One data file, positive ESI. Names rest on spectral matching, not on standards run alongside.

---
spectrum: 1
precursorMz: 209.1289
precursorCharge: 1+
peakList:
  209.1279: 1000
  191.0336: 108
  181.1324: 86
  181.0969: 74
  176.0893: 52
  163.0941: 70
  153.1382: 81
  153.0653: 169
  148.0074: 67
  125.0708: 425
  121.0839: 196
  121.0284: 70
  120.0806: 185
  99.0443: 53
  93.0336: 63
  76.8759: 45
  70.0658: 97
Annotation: Ion formula C11H17N2O2+; adduct and structure open. Likely class: Carboxylic acids and derivatives. It comes off at 134 s.
Assigned peaks: 209.1279 C11H17N2O2+ (precursor); 181.1324 C10H17N2O+; 181.0969 C9H13N2O2+; 153.1382 C9H17N2+; 153.0653 C7H9N2O2+; 125.0708 C6H9N2O+; 121.0284 C7H5O2+; 120.0806 C8H10N+; 99.0443 C5H7O2+; 93.0336 C6H5O+; 70.0658 C4H8N+

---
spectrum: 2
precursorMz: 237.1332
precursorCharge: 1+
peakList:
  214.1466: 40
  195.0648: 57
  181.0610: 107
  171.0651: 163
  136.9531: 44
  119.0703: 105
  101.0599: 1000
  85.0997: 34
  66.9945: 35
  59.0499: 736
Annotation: Ion formula C10H21O6+; adduct and structure open. It comes off at 150 s.
Assigned peaks: 171.0651 C8H11O4+; 119.0703 C5H11O3+; 101.0599 C5H9O2+; 59.0499 C3H7O+

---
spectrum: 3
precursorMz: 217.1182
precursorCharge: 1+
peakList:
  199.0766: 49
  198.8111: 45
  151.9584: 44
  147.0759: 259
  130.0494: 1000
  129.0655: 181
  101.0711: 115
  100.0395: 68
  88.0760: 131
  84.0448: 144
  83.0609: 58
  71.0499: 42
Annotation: C9H16N2O4, [M+H]+, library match (level 2). SMILES CCCC(=O)NC(CCC(N)=O)C(=O)O. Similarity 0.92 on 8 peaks. It comes off at 190 s.
Assigned peaks: 147.0759 C5H11N2O3+ (*NC(CCC(N)=O)C(=O)O); 130.0494 C5H8NO3+ (*C(CCC(N)=O)C(=O)O); 129.0655 C5H9N2O2+; 101.0711 C4H9N2O+; 88.0760 C4H10NO+ (*NC(=O)CCC); 84.0448 C4H6NO+; 83.0609 C4H7N2+; 71.0499 C4H7O+ (*C(=O)CCC)

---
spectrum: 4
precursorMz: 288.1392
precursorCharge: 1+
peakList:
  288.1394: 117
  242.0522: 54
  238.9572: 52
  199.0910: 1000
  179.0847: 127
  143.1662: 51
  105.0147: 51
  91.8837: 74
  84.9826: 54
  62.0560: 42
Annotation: Unassigned. It comes off at 205 s.

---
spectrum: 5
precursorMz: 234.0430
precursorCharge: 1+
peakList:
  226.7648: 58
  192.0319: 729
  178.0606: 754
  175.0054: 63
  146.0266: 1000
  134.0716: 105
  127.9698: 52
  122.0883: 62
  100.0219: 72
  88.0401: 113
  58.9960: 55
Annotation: Ion C8H12NO5S+, likely [M+H]+ of C8H11NO5S; structure open. Likely class: Carboxylic acids and derivatives. It comes off at 216 s.
Candidates for C8H11NO5S [M+H]+, with the chance of each: 3-acetyl-2-methyl-1,3-thiazolidine-2,4-dicarboxylic acid, CC(=O)N1C(C(=O)O)CSC1(C)C(=O)O 0.40; COC(=O)C1CSC(C(=O)O)N1C(C)=O 0.05; none of these 0.55
Assigned peaks: 192.0319 C6H10NO4S+; 175.0054 C6H7O4S+; 146.0266 C5H8NO2S+; 100.0219 C4H6NS+; 88.0401 C3H6NO2+

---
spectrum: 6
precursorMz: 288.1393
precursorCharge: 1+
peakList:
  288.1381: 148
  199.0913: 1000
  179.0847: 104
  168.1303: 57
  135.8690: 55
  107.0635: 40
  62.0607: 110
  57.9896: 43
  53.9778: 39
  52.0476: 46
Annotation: Ion C17H19FNO2+, likely [M+H]+ of C17H18FNO2; structure open. It comes off at 252 s.
Assigned peaks: 288.1381 C17H19FNO2+ (precursor); 199.0913 C14H12F+; 179.0847 C14H11+; 62.0607 C2H8NO+

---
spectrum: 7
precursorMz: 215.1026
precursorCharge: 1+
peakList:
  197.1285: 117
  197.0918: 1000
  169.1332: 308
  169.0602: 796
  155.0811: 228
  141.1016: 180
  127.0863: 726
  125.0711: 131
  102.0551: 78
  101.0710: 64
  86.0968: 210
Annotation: Ion C9H15N2O4+, likely [M+H]+ of C9H14N2O4; structure open. It comes off at 255 s.
Candidates for C9H14N2O4 [M+H]+, with the chance of each: Cairomycin A, CC(C)C1NC(=O)C(CC(=O)O)NC1=O 0.16; none of these 0.84
Assigned peaks: 197.0918 C9H13N2O3+; 169.0602 C7H9N2O3+; 155.0811 C7H11N2O2+; 141.1016 C7H13N2O+; 127.0863 C6H11N2O+; 125.0711 C6H9N2O+; 102.0551 C4H8NO2+; 101.0710 C4H9N2O+; 86.0968 C5H12N+

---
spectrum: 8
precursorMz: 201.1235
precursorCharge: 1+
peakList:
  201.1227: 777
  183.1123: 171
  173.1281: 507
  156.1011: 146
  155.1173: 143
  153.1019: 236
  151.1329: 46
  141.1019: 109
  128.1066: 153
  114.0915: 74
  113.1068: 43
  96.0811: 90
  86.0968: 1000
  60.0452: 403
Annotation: Ion C9H17N2O3+, likely [M+H]+ of C9H16N2O3; structure open. Likely class: Carboxylic acids and derivatives. It comes off at 267 s.
Candidates, with the chance of each: CC(C)CC1N=C(O)C(CO)N=C1O as [M+H]+ 0.30; Cyclo-(Ile-Ser), CCC(C)C1NC(=O)C(CO)NC1=O as [M+H]+ 0.14; Serylleucine, CC(C)CC(NC(=O)C(N)CO)C(=O)O as [M+H-H2O]+ 0.05; none of these 0.51
Assigned peaks: 201.1227 C9H17N2O3+ (precursor); 183.1123 C9H15N2O2+; 173.1281 C8H17N2O2+; 156.1011 C8H14NO2+; 155.1173 C8H15N2O+; 153.1019 C8H13N2O+; 141.1019 C7H13N2O+; 128.1066 C7H14NO+; 114.0915 C6H12NO+; 113.1068 C6H13N2+; 96.0811 C6H10N+; 86.0968 C5H12N+; 60.0452 C2H6NO+

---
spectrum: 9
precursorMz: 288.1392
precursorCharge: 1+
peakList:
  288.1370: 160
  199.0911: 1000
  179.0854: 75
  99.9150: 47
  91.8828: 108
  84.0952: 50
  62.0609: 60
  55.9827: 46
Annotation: Ion formula C17H19FNO2+; adduct and structure open. Likely class: Benzene and substituted derivatives. It comes off at 277 s.
Assigned peaks: 288.1370 C17H19FNO2+ (precursor); 199.0911 C14H12F+; 62.0609 C2H8NO+

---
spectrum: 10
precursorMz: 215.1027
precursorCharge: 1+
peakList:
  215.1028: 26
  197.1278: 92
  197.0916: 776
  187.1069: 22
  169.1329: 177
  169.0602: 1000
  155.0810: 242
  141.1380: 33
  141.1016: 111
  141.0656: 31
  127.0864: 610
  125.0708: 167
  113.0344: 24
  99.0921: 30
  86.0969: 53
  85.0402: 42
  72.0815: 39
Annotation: Ion C9H15N2O4+, likely [M+H]+ of C9H14N2O4; structure open. It comes off at 324 s.
Candidates for C9H14N2O4 [M+H]+, with the chance of each: Cairomycin A, CC(C)C1NC(=O)C(CC(=O)O)NC1=O 0.16; none of these 0.84
Assigned peaks: 215.1028 C9H15N2O4+ (precursor); 197.0916 C9H13N2O3+; 169.0602 C7H9N2O3+; 155.0810 C7H11N2O2+; 141.1016 C7H13N2O+; 127.0864 C6H11N2O+; 125.0708 C6H9N2O+; 86.0969 C5H12N+; 85.0402 C3H5N2O+

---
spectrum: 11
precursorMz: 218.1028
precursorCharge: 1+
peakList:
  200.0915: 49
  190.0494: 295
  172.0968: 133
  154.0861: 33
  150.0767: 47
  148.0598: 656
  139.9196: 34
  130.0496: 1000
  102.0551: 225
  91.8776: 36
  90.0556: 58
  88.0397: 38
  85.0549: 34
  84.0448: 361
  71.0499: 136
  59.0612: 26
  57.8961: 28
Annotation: Ion C9H16NO5+, likely [M+H]+ of C9H15NO5; structure open. Likely class: Carboxylic acids and derivatives. It comes off at 335 s.
Candidates for C9H15NO5 [M+H]+, with the chance of each: 2-(butanoylamino)pentanedioic acid, CCCC(=O)NC(CCC(=O)O)C(=O)O 0.39; none of these 0.61
Assigned peaks: 200.0915 C9H14NO4+; 172.0968 C8H14NO3+; 150.0767 C5H12NO4+; 148.0598 C5H10NO4+; 130.0496 C5H8NO3+; 102.0551 C4H8NO2+; 90.0556 C3H8NO2+; 84.0448 C4H6NO+; 71.0499 C4H7O+

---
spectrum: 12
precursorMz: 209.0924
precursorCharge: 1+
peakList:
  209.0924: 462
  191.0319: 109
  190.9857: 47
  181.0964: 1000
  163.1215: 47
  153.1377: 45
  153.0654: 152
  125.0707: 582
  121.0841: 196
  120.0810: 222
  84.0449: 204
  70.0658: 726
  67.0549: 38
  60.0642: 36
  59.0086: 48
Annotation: Ion formula C10H13N2O3+; adduct and structure open. Likely class: Carboxylic acids and derivatives. It comes off at 337 s.
Assigned peaks: 209.0924 C10H13N2O3+ (precursor); 181.0964 C9H13N2O2+; 153.0654 C7H9N2O2+; 125.0707 C6H9N2O+; 120.0810 C8H10N+; 84.0449 C4H6NO+; 70.0658 C4H8N+

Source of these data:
Source: Streptomyces coelicolor
Mass spectrometer: Diones UltiMate 3000
Preparation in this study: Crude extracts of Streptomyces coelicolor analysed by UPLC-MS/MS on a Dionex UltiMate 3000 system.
Title: Streptomyces data August 2019
Keywords: Streptomyces
Accession: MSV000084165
